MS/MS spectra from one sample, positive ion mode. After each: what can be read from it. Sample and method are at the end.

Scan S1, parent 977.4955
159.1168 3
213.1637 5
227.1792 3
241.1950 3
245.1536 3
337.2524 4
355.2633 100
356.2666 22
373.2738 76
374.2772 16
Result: The ion is C48H81O16S2+. Estimated probability 1.00. RT 222 s.
Peak assignments: m/z 213.1637 C16H21+; m/z 337.2524 C24H33O+; m/z 355.2633 C24H35O2+; m/z 373.2738 C24H37O3+
Chance of each structure for C24H40O8S [2M+H]+: Cholic acid 3-sulfate, CC(CCC(=O)O)C1CCC2C3C(O)CC4CC(OS(=O)(=O)O)CCC4(C)C3CC(O)C12C 13%; something else 87%

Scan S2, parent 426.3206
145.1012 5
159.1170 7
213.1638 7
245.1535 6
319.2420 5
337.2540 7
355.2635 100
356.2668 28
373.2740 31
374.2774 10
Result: [M+NH4]+ of cholic acid (C24H40O5); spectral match. CC(CCC(=O)O)C1CCC2C3C(O)CC4CC(O)CCC4(C)C3CC(O)C12C. RT 223 s.
Peak assignments: m/z 145.1012 C11H13+; m/z 159.1170 C12H15+; m/z 213.1638 C16H21+; m/z 337.2540 C24H33O+; m/z 355.2635 C24H35O2+; m/z 373.2740 C24H37O3+

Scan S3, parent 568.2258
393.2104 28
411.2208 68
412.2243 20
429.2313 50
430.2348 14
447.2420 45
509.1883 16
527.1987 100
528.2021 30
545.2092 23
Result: Not annotated. RT 223 s.

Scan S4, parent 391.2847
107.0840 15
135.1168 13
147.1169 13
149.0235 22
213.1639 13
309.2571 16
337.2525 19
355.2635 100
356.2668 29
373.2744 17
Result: Putatively cholic acid (C24H40O5, [M+H-H2O]+): CC(CCC(=O)O)C1CCC2C3C(O)CC4CC(O)CCC4(C)C3CC(O)C12C Could also be 6a,12a-Dihydroxylithocholic acid (CC(CCC(=O)O)C1CCC2C3CC(O)C4CC(O)CCC4(C)C3CC(O)C12C). RT 223 s.
Peak assignments: m/z 135.1168 C10H15+; m/z 147.1169 C11H15+; m/z 149.0235 C8H5O3+; m/z 213.1639 C16H21+; m/z 309.2571 C23H33+; m/z 337.2525 C24H33O+; m/z 355.2635 C24H35O2+; m/z 373.2744 C24H37O3+

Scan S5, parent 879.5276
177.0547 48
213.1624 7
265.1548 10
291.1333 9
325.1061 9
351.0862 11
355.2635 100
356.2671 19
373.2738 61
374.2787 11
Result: Not annotated. RT 224 s.

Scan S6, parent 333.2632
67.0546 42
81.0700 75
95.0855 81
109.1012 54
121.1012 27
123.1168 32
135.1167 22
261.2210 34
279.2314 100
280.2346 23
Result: Likely formula C18H36O5 ([M+H]+, ion C18H37O5+). Estimated probability 0.97. RT 225 s.
Peak assignments: m/z 67.0546 C5H7+; m/z 81.0700 C6H9+; m/z 95.0855 C7H11+; m/z 109.1012 C8H13+; m/z 123.1168 C9H15+; m/z 135.1167 C10H15+; m/z 261.2210 C18H29O+; m/z 279.2314 C18H31O2+
Chance of each structure for C18H36O5 [M+H]+: CCCCCC(O)C(O)CC(O)CCCCCCCCC(=O)O (in silico) 5%; 9,10,13-trihydroxystearic acid, CCCCCC(O)CCC(O)C(O)CCCCCCCC(=O)O 4%; 9,12,13-trihydroxyoctadecanoic acid, CCCCCC(O)C(O)CCC(O)CCCCCCCC(=O)O (in silico) 3%; something else 88%

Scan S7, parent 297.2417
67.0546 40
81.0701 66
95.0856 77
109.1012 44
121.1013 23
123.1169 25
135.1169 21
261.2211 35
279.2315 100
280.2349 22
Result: The ion is C18H33O3+. Estimated probability 1.00. RT 225 s.
Peak assignments: m/z 67.0546 C5H7+; m/z 81.0701 C6H9+; m/z 95.0856 C7H11+; m/z 109.1012 C8H13+; m/z 123.1169 C9H15+; m/z 135.1169 C10H15+; m/z 261.2211 C18H29O+; m/z 279.2315 C18H31O2+

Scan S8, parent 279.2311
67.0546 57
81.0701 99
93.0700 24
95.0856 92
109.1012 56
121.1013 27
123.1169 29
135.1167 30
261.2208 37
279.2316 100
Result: The ion is C18H31O2+. Class: Fatty Acyls. Estimated probability 1.00. RT 225 s.
Peak assignments: m/z 67.0546 C5H7+; m/z 81.0701 C6H9+; m/z 93.0700 C7H9+; m/z 95.0856 C7H11+; m/z 109.1012 C8H13+; m/z 123.1169 C9H15+; m/z 135.1167 C10H15+; m/z 261.2208 C18H29O+; m/z 279.2316 C18H31O2+ (precursor)

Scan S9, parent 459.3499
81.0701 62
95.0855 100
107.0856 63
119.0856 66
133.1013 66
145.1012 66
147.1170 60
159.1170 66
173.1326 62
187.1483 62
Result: Likely formula C29H46O4 ([M+H]+, ion C29H47O4+). Estimated probability 0.81. RT 226 s.
Peak assignments: m/z 81.0701 C6H9+; m/z 95.0855 C7H11+; m/z 107.0856 C8H11+; m/z 119.0856 C9H11+; m/z 133.1013 C10H13+; m/z 145.1012 C11H13+; m/z 147.1170 C11H15+; m/z 159.1170 C12H15+; m/z 173.1326 C13H17+; m/z 187.1483 C14H19+

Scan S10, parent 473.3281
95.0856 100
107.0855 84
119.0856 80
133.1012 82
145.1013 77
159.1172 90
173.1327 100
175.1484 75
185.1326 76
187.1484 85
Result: Level 3: related to the [M+H]+ ion of Platanic acid, CC(=O)C1CCC2(C(=O)O)CCC3(C)C(CCC4C5(C)CCC(O)C(C)(C)C5CCC43C)C12, with +O -H2 (+13.9793 Da). That gives C29H44O5 ([M+H]+). Suggests CH2 oxidized to a carbonyl. The formula is firmer than the structure. RT 226 s.
Peak assignments: m/z 95.0856 C7H11+; m/z 107.0855 C8H11+; m/z 119.0856 C9H11+; m/z 133.1012 C10H13+; m/z 145.1013 C11H13+; m/z 159.1172 C12H15+; m/z 173.1327 C13H17+; m/z 175.1484 C13H19+; m/z 185.1326 C14H17+; m/z 187.1484 C14H19+

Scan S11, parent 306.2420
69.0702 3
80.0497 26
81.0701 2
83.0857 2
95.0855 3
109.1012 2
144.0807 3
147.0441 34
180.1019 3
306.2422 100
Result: The ion is C19H32NO2+. Estimated probability 0.98. RT 227 s.
Peak assignments: m/z 69.0702 C5H9+; m/z 80.0497 C5H6N+; m/z 81.0701 C6H9+; m/z 83.0857 C6H11+; m/z 95.0855 C7H11+; m/z 109.1012 C8H13+; m/z 144.0807 C10H10N+; m/z 147.0441 C9H7O2+; m/z 180.1019 C10H14NO2+; m/z 306.2422 C19H32NO2+ (precursor)

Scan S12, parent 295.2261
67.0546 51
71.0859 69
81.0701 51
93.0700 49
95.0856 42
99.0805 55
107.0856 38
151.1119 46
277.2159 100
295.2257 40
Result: The ion is C18H31O3+. Estimated probability 1.00. RT 227 s.
Peak assignments: m/z 67.0546 C5H7+; m/z 71.0859 C5H11+; m/z 81.0701 C6H9+; m/z 93.0700 C7H9+; m/z 95.0856 C7H11+; m/z 99.0805 C6H11O+; m/z 107.0856 C8H11+; m/z 151.1119 C10H15O+; m/z 277.2159 C18H29O2+; m/z 295.2257 C18H31O3+ (precursor)

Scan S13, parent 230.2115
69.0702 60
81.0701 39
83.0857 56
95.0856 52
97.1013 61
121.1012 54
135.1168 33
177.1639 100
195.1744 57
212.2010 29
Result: The ion is C13H28NO2+. Estimated probability 0.99. RT 228 s.
Peak assignments: m/z 69.0702 C5H9+; m/z 81.0701 C6H9+; m/z 83.0857 C6H11+; m/z 95.0856 C7H11+; m/z 97.1013 C7H13+; m/z 135.1168 C10H15+; m/z 177.1639 C13H21+; m/z 195.1744 C13H23O+; m/z 212.2010 C13H26NO+

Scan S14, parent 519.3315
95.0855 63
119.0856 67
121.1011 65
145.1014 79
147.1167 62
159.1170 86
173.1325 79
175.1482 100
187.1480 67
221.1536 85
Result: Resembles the [M+H]+ spectrum of 9-acetyl-17-hydroxy-10,14-dimethyl-20-oxahexacyclo[11.9.0.0<2,10>.0<4,9>.0<14, 19>.0<19,21>]docosane (CC(=O)C12CCCCC1CC1C3CC4OC45CC(O)CCC5(C)C3CCC12C, m/z 387.2894); the precursor differs by +C5H8O4. Ion C30H47O7+, neutral C30H46O7. Treat the relationship as a lead only. RT 228 s.
Peak assignments: m/z 95.0855 C7H11+; m/z 119.0856 C9H11+; m/z 145.1014 C11H13+; m/z 147.1167 C11H15+; m/z 159.1170 C12H15+; m/z 173.1325 C13H17+; m/z 175.1482 C13H19+; m/z 187.1480 C14H19+

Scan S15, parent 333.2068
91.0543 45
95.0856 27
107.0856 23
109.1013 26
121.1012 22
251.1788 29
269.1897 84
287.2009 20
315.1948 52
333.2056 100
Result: Ion formula probably C20H29O4+. Estimated probability 0.80. RT 228 s.
Peak assignments: m/z 91.0543 C7H7+; m/z 95.0856 C7H11+; m/z 107.0856 C8H11+; m/z 109.1013 C8H13+; m/z 251.1788 C19H23+; m/z 269.1897 C19H25O+; m/z 287.2009 C19H27O2+; m/z 315.1948 C20H27O3+; m/z 333.2056 C20H29O4+ (precursor)

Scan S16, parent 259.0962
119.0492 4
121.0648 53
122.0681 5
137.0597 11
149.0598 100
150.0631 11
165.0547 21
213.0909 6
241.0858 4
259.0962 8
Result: O-Desmethylangolensin, CC(C(=O)c1ccc(O)cc1O)c1ccc(O)cc1; C15H14O4, [M+H]+. No standard was run. Estimated probability 0.97. RT 229 s.
Peak assignments: m/z 119.0492 C8H7O+; m/z 121.0648 C8H9O+ from *C(C)c1ccc(O)cc1; m/z 137.0597 C8H9O2+; m/z 149.0598 C9H9O2+ from *C(=O)C(C)c1ccc(O)cc1; m/z 165.0547 C9H9O3+ from *C(C)C(=O)c1ccc(O)cc1O; m/z 213.0909 C14H13O2+; m/z 259.0962 C15H15O4+ (precursor)
Chance of each structure for C15H14O4 [M+H]+: O-Desmethylangolensin, CC(C(=O)c1ccc(O)cc1O)c1ccc(O)cc1 97%; something else 3%

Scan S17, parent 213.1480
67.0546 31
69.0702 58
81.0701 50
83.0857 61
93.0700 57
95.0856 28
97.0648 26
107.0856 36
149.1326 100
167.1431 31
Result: The ion is C12H21O3+. Estimated probability 1.00. RT 230 s.
Peak assignments: m/z 67.0546 C5H7+; m/z 69.0702 C5H9+; m/z 81.0701 C6H9+; m/z 83.0857 C6H11+; m/z 93.0700 C7H9+; m/z 95.0856 C7H11+; m/z 97.0648 C6H9O+; m/z 107.0856 C8H11+; m/z 149.1326 C11H17+; m/z 167.1431 C11H19O+

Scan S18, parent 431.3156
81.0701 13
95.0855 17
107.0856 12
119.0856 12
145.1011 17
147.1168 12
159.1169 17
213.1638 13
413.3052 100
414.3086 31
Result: The ion is C27H43O4+. Class: Steroids and steroid derivatives. Estimated probability 1.00. RT 230 s.
Peak assignments: m/z 81.0701 C6H9+; m/z 95.0855 C7H11+; m/z 107.0856 C8H11+; m/z 119.0856 C9H11+; m/z 145.1011 C11H13+; m/z 147.1168 C11H15+; m/z 159.1169 C12H15+; m/z 213.1638 C16H21+; m/z 413.3052 C27H41O3+

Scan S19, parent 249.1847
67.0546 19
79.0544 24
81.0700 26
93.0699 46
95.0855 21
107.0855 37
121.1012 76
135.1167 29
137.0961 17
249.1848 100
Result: The ion is C16H25O2+. Estimated probability 1.00. RT 230 s.
Peak assignments: m/z 67.0546 C5H7+; m/z 79.0544 C6H7+; m/z 81.0700 C6H9+; m/z 93.0699 C7H9+; m/z 95.0855 C7H11+; m/z 107.0855 C8H11+; m/z 135.1167 C10H15+; m/z 137.0961 C9H13O+; m/z 249.1848 C16H25O2+ (precursor)

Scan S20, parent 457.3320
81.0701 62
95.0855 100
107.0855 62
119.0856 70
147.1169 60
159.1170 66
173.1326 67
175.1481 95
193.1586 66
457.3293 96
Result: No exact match. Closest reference: Asiatic Acid, CC1CCC2(C(=O)O)CCC3(C)C(=CCC4C5(C)CC(O)C(O)C(C)(CO)C5CCC43C)C2C1C ([M+H-H2O]+ 471.3469), shifted by -14.0157 (-CH2). Ion formula C29H45O4+. The scaffold is a hypothesis. RT 231 s.
Peak assignments: m/z 81.0701 C6H9+; m/z 95.0855 C7H11+; m/z 107.0855 C8H11+; m/z 119.0856 C9H11+; m/z 147.1169 C11H15+; m/z 159.1170 C12H15+; m/z 173.1326 C13H17+; m/z 175.1481 C13H19+; m/z 457.3293 C29H45O4+ (precursor)

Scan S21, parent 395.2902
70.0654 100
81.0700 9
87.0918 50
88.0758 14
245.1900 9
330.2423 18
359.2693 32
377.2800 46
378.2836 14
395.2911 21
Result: Likely formula C22H38N2O4 ([M+H]+, ion C22H39N2O4+). Estimated probability 0.84. RT 231 s.
Peak assignments: m/z 70.0654 C4H8N+; m/z 81.0700 C6H9+; m/z 87.0918 C4H11N2+; m/z 88.0758 C4H10NO+; m/z 245.1900 C17H25O+; m/z 330.2423 C21H32NO2+; m/z 359.2693 C22H35N2O2+; m/z 377.2800 C22H37N2O3+; m/z 395.2911 C22H39N2O4+ (precursor)

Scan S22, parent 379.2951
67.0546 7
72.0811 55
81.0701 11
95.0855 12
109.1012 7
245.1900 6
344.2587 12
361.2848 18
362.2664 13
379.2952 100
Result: Likely formula C22H38N2O3 ([M+H]+, ion C22H39N2O3+). Estimated probability 0.84. RT 231 s.
Peak assignments: m/z 67.0546 C5H7+; m/z 72.0811 C4H10N+; m/z 81.0701 C6H9+; m/z 95.0855 C7H11+; m/z 109.1012 C8H13+; m/z 245.1900 C17H25O+; m/z 344.2587 C22H34NO2+; m/z 361.2848 C22H37N2O2+; m/z 362.2664 C22H36NO3+; m/z 379.2952 C22H39N2O3+ (precursor)

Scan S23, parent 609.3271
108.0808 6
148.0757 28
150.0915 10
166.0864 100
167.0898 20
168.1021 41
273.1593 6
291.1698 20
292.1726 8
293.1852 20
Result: The ion is C33H45N4O7+. Class: Tetrapyrroles and derivatives. Estimated probability 0.96. RT 231 s.
Peak assignments: m/z 108.0808 C7H10N+; m/z 148.0757 C9H10NO+; m/z 150.0915 C9H12NO+; m/z 166.0864 C9H12NO2+; m/z 168.1021 C9H14NO2+; m/z 273.1593 C16H21N2O2+; m/z 291.1698 C16H23N2O3+; m/z 293.1852 C16H25N2O3+

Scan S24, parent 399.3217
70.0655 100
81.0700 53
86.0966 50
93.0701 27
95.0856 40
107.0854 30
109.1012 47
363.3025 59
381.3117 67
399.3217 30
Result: The ion is C22H43N2O4+. Estimated probability 0.99. RT 232 s.
Peak assignments: m/z 70.0655 C4H8N+; m/z 81.0700 C6H9+; m/z 86.0966 C5H12N+; m/z 93.0701 C7H9+; m/z 95.0856 C7H11+; m/z 107.0854 C8H11+; m/z 109.1012 C8H13+; m/z 363.3025 C22H39N2O2+; m/z 381.3117 C22H41N2O3+; m/z 399.3217 C22H43N2O4+ (precursor)

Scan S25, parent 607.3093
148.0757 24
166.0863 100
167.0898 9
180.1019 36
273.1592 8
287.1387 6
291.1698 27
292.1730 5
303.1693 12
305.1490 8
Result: The ion is C33H43N4O7+. Estimated probability 0.97. RT 233 s.
Peak assignments: m/z 148.0757 C9H10NO+; m/z 166.0863 C9H12NO2+; m/z 180.1019 C10H14NO2+; m/z 273.1592 C16H21N2O2+; m/z 287.1387 C16H19N2O3+; m/z 291.1698 C16H23N2O3+; m/z 303.1693 C17H23N2O3+; m/z 305.1490 C16H21N2O4+

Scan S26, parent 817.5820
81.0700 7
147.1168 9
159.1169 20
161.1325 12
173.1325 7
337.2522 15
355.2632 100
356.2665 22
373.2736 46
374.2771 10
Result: The ion is C48H81O10+. Estimated probability 1.00. RT 233 s.
Peak assignments: m/z 81.0700 C6H9+; m/z 147.1168 C11H15+; m/z 159.1169 C12H15+; m/z 161.1325 C12H17+; m/z 173.1325 C13H17+; m/z 337.2522 C24H33O+; m/z 355.2632 C24H35O2+; m/z 373.2736 C24H37O3+
Chance of each structure for C24H40O5 [2M+H]+: Muricholic acid, CC(CCC(=O)O)C1CCC2C3C(O)C(O)C4CC(O)CCC4(C)C3CCC12C 30%; something else 70%

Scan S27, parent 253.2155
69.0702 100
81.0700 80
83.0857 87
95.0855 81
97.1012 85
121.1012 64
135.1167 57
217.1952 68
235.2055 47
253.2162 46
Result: The ion is C16H29O2+. Estimated probability 1.00. RT 235 s.
Peak assignments: m/z 69.0702 C5H9+; m/z 81.0700 C6H9+; m/z 83.0857 C6H11+; m/z 95.0855 C7H11+; m/z 97.1012 C7H13+; m/z 135.1167 C10H15+; m/z 217.1952 C16H25+; m/z 235.2055 C16H27O+; m/z 253.2162 C16H29O2+ (precursor)

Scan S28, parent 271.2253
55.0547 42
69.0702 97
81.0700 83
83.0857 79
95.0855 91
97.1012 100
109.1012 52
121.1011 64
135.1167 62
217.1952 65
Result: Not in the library, but it fragments like 16-hydroxypalmitic acid (O=C(O)CCCCCCCCCCCCCCCO) offset by -2.0157 = -H2. That gives C16H30O3 ([M+H]+). Reads as two fewer hydrogens (one more ring or double bond). Treat the relationship as a lead only. RT 236 s.
Peak assignments: m/z 55.0547 C4H7+; m/z 69.0702 C5H9+; m/z 81.0700 C6H9+; m/z 83.0857 C6H11+; m/z 95.0855 C7H11+; m/z 97.1012 C7H13+; m/z 109.1012 C8H13+; m/z 135.1167 C10H15+; m/z 217.1952 C16H25+

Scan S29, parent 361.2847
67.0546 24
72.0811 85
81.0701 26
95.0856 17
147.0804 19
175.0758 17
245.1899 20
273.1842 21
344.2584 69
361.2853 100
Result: The ion is C22H37N2O2+. Estimated probability 0.99. RT 237 s.
Peak assignments: m/z 67.0546 C5H7+; m/z 72.0811 C4H10N+; m/z 81.0701 C6H9+; m/z 95.0856 C7H11+; m/z 147.0804 C10H11O+; m/z 175.0758 C11H11O2+; m/z 245.1899 C17H25O+; m/z 273.1842 C18H25O2+; m/z 344.2584 C22H34NO2+; m/z 361.2853 C22H37N2O2+ (precursor)

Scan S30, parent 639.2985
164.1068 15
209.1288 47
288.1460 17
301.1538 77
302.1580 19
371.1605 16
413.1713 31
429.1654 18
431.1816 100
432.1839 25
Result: Unknown. RT 238 s.

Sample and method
Source: Mus musculus
MS platform: Q Exactive
Study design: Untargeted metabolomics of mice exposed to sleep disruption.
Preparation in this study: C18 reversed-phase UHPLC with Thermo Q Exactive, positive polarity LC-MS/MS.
Treatment: sleep disruption (group not specified)
Method: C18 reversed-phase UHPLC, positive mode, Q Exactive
Strain: C57BL/6N
Dataset: ONR MouseStudy
